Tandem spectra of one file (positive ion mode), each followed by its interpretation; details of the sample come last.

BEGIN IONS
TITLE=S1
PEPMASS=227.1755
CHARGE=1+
83.086 4 C6H11+
90.977 3
100.112 100 C6H14N+
209.165 32 C12H21N2O+ (loss of H2O)
227.175 47 C12H23N2O2+ (precursor)
END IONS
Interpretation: Composition C12H23N2O2+; not identified further. Estimated probability 1.00. Retention time: 178 s.

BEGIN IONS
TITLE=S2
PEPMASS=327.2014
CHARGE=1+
87.044 3
89.060 100 C4H9O2+
133.086 57 C6H13O3+
177.112 11 C8H17O4+
327.202 8 C14H31O8+ (precursor)
END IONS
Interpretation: Composition C14H31O8+; not identified further. Likely class: Organooxygen compounds. Estimated probability 1.00. Retention time: 197 s.

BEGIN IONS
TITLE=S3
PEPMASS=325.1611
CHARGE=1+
88.039 97 C3H6NO2+
89.060 84 C4H9O2+
114.018 3
133.086 55 C6H13O3+
139.050 2
151.096 4
177.112 7 C8H17O4+
195.123 5 C8H19O5+
239.149 100 C10H23O6+ (loss of C2H2N2O2)
282.155 4
307.152 7
325.163 38 C12H25N2O8+ (precursor)
END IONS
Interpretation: C12H25N2O8+ fits the precursor and fragments; [M+H]+ of C12H24N2O8. Structure not assigned. Retention time: 188 s.

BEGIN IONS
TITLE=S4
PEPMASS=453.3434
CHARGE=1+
100.112 36 C6H14N+
209.165 24 C12H21N2O+
227.176 100 C12H23N2O2+
249.158 4
END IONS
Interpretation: Composition C24H45N4O4+; not identified further. Estimated probability 0.91. Retention time: 176 s.

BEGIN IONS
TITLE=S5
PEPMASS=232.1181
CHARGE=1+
109.065 5 C7H9O+
111.044 3
123.080 11 C8H11O+
141.091 35 C8H13O2+ (loss of C2H5NO3)
151.076 3
155.070 5 C8H11O3+ (loss of C2H7NO2)
169.086 100 C9H13O3+ (loss of CH5NO2)
197.081 3
215.091 36 C10H15O5+ (loss of NH3)
END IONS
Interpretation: Composition C10H18NO5+; not identified further. Estimated probability 1.00. Retention time: 196 s.

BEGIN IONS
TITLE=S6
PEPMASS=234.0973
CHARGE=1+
111.044 18 C6H7O2+
125.060 16 C7H9O2+
143.070 11 C7H11O3+ (loss of C2H5NO3)
153.055 4 C8H9O3+ (loss of CH7NO3)
171.065 100 C8H11O4+ (loss of CH5NO2)
199.060 2
217.071 90 C9H13O6+ (loss of NH3)
END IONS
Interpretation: Ion C9H16NO6+, likely [M+NH4]+ of C9H12O6; structure open. Estimated probability 0.99. Retention time: 176 s.

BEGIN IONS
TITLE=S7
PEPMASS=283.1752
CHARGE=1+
87.044 2 C4H7O2+
89.060 100 C4H9O2+
130.159 10
133.086 47 C6H13O3+
177.112 10 C8H17O4+
195.123 2 C8H19O5+ (loss of C4H8O2)
239.991 3
283.176 7 C12H27O7+ (precursor)
END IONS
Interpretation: Level 2: Hexaethylene glycol | C12H26O7 | [M+H]+ | OCCOCCOCCOCCOCCOCCO. Class: Organic oxygen compounds > Organooxygen compounds. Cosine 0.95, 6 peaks. Retention time: 178 s.

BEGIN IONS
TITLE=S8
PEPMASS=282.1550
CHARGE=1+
87.044 3
88.039 100 C3H6NO2+
89.060 84 C4H9O2+
133.086 64 C6H13O3+
151.096 6 C6H15O4+
177.112 8 C8H17O4+
195.123 3
239.149 58 C10H23O6+ (loss of HNCO)
END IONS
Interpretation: Composition C11H24NO7+; not identified further. Likely class: Carboxylic acids and derivatives. Estimated probability 1.00. Retention time: 166 s.

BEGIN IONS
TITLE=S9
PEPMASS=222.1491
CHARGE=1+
91.054 4
101.060 2
111.044 3
117.070 4
119.086 11 C9H11+
129.055 3
145.065 18 C10H9O+ (loss of C3H11NO)
147.065 2
163.075 100 C10H11O2+ (loss of C3H9N)
187.060 2
204.138 4 C13H18NO+ (loss of H2O)
222.149 92 C13H20NO2+ (precursor)
END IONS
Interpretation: Composition C13H20NO2+; not identified further. Estimated probability 1.00. Retention time: 192 s.

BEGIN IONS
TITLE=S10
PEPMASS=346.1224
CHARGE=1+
130.159 14
242.100 4
260.111 100 C15H18NOS+ (loss of C2H2N2O2)
303.116 64 C16H19N2O2S+ (loss of HNCO)
329.095 47 C17H17N2O3S+ (loss of NH3)
346.122 70 C17H20N3O3S+ (precursor)
END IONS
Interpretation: Best formula C17H19N3O3S as [M+H]+; not identified further. Retention time: 185 s.

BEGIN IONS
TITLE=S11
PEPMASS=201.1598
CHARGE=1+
83.086 4 C6H11+
99.044 8
100.112 75 C6H14N+
113.060 4
127.076 2
142.123 61 C8H16NO+ (loss of C2H5NO)
155.107 2
159.149 100 C8H19N2O+ (loss of C2H2O)
165.091 4
183.102 6
183.149 6 C10H19N2O+ (loss of H2O)
201.160 38 C10H21N2O2+ (precursor)
END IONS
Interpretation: [M+H]+, C10H20N2O2, CC(=O)NCCCCCCNC(C)=O, N,n'-diacetyl-1,6-diaminohexane [level 2]. (Organic acids and derivatives / Carboxylic acids and derivatives). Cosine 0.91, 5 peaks. Retention time: 184 s.

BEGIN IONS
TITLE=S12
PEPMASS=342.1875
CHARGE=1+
87.044 4
88.039 70 C3H6NO2+
89.060 30 C4H9O2+
133.086 27 C6H13O3+
151.097 2
177.112 5 C8H17O4+
195.123 3
239.149 100 C10H23O6+
282.155 22 C11H24NO7+ (loss of CH4N2O)
END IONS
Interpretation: Tentative composition C12H28N3O8+. Estimated probability 0.69. Retention time: 187 s.

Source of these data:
Instrument: Q Exactive
This injection: run type: blank
Dataset: DOM - Patagonia Fjord
Keywords: DOM, non-targted metabolomics, Sea water, Patagonia
MassIVE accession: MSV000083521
